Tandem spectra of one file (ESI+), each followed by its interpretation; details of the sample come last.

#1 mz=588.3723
217.133 / 43 (C13H17N2O+)
227.175 / 9 (C12H23N2O2+)
229.153 / 11
245.128 / 53 (C14H17N2O2+)
246.130 / 11
263.139 / 8 (C14H19N2O3+)
265.155 / 28 (C14H21N2O3+)
362.206 / 100 (C19H28N3O4+)
363.212 / 22
376.225 / 9 (C20H30N3O4+)
Assignment: Likely formula C31H49N5O6 ([M+H]+, ion C31H50N5O6+). Class: Polypeptides. Estimated probability 0.98. RT = 6.4 min.
Possible structures for C31H49N5O6 [M+H]+ (probability): CC(C)CC(N)C(=O)NC(CC(C)C)C(=O)N1CCCC1C(=O)NC(Cc1ccccc1)C(=O)NC(C(=O)O)C(C)C (in silico) 7%; CCC(C)C(N)C(=O)NC(C(=O)N1CCCC1C(=O)NC(Cc1ccccc1)C(=O)NC(C(=O)O)C(C)C)C(C)CC (in silico) 4%; something else 89%

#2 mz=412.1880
236.111 / 40 (C13H18NOS+)
237.111 / 5
248.108 / 2
250.126 / 100 (C14H20NOS+ from *C(=O)C=Cc1csc(CCCCCC(C)C)n1)
251.129 / 24
252.126 / 5 (C10H22NO4S+)
265.138 / 3
279.151 / 6 (C15H23N2OS+ from *CNC(=O)C=Cc1csc(CCCCCC(C)C)n1)
307.148 / 4 (C16H23N2O2S+ from *C(=O)CNC(=O)C=Cc1csc(CCCCCC(C)C)n1)
308.143 / 2
Assignment: Neutral formula C19H29N3O5S ([M+H]+); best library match Lipothiazole D, SMILES CC(C)CCCCCc1nc(C=CC(=O)NCC(=O)NC(CO)C(=O)O)cs1. Compound class: Organic acids and derivatives > Carboxylic acids and derivatives. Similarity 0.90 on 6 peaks. RT = 9.8 min

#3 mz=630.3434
250.126 / 74 (C14H20NOS+)
268.136 / 19 (C14H22NO2S+)
278.119 / 13
442.205 / 14 (C25H32NO4S+)
460.215 / 36 (C25H34NO5S+)
594.324 / 24 (C35H48NO5S+ (loss of 2 H2O))
595.326 / 13
612.333 / 48 (C35H50NO6S+ (loss of H2O))
613.337 / 18
630.346 / 100 (C35H52NO7S+ (precursor))
Assignment: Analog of Thuggacin A (CC=C(C)C=C(C)C(O)C(C)C(O)C(O)C1CC=CC=CC(O)CC(O)C(C)c2nc(cs2)C=C(CCCCCC)C(=O)O1); mass difference -2.0157, -H2. Formula C35H51NO7S, [M+H]+. Most simply two fewer hydrogens (one more ring or double bond), position undetermined. The scaffold is a hypothesis. RT = 10.6 min

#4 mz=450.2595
216.065 / 2
217.195 / 4
235.206 / 4 (C16H27O+)
278.248 / 15 (C18H32NO+)
279.252 / 4
309.242 / 100 (C19H33O3+)
310.246 / 20
311.249 / 4
Assignment: Fragments are those of a lysophosphatidylethanolamine. Mass fits LPE 16:2, C21H40NO7P, as [M+H]+. RT = 11.0 min

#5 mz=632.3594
250.126 / 100 (C14H20NOS+)
251.130 / 12
278.121 / 22 (C15H20NO2S+)
354.188 / 10 (C22H28NOS+)
372.198 / 13 (C22H30NO2S+)
442.202 / 13
460.215 / 13 (C25H34NO5S+)
578.327 / 11 (C35H48NO4S+ (loss of 3 H2O))
596.342 / 21 (C35H50NO5S+ (loss of 2 H2O))
614.349 / 19 (C35H52NO6S+ (loss of H2O))
Assignment: Likely formula C35H53NO7S ([M+H]+, ion C35H54NO7S+). Class: Azoles. Estimated probability 0.95. RT = 13.0 min.
Possible structures for C35H53NO7S [M+H]+ (probability): Thuggacin A, CC=C(C)C=C(C)C(O)C(C)C(O)C(O)C1CC=CC=CC(O)CC(O)C(C)c2nc(cs2)C=C(CCCCCC)C(=O)O1 6%; Thuggacin B, CC=C(C)C=C(C)C(O)C(C)C(O)C1OC(=O)C(CCCCCC)=Cc2csc(n2)C(C)C(O)CC(O)C=CC=CCC1O 6%; something else 88%

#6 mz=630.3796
250.126 / 78 (C14H20NOS+)
268.137 / 27 (C14H22NO2S+)
386.213 / 15 (C23H32NO2S+)
440.223 / 47 (C26H34NO3S+)
458.235 / 71 (C26H36NO4S+)
459.238 / 41
594.357 / 23 (C36H52NO4S+ (loss of 2 H2O))
595.365 / 15 (C36H53NO4S+•)
612.370 / 100 (C36H54NO5S+ (loss of H2O))
613.373 / 40
Assignment: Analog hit: Thuggacin A | CC=C(C)C=C(C)C(O)C(C)C(O)C(O)C1CC=CC=CC(O)CC(O)C(C)c2nc(cs2)C=C(CCCCCC)C(=O)O1 | [M+H]+ | delta -1.9793 | +CH2 -O. Likely C36H55NO6S, observed as [M+H]+. The scaffold is a hypothesis. RT = 14.9 min

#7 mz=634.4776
180.043 / 8
211.242 / 8 (C15H31+)
269.283 / 39 (C18H37O+)
270.287 / 14
285.277 / 16 (C18H37O2+)
383.254 / 16 (C18H40O6P+)
493.462 / 100 (C32H61O3+)
494.463 / 44
593.489 / 29
594.492 / 12
Assignment: The ion is C34H69NO7P+. Class: Glycerophospholipids. Estimated probability 0.98. RT = 20.1 min

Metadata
Species: Sorangium cellulosum
Acquired on: maXis 4G
Method: SPL-MS2
Extract: culture extract
Medium: P medium
Strain: So ceGT47
Study: Sorangium cellulosum So ce38 and So ceGT47, various media, auto-MS2 and SPL-MS2
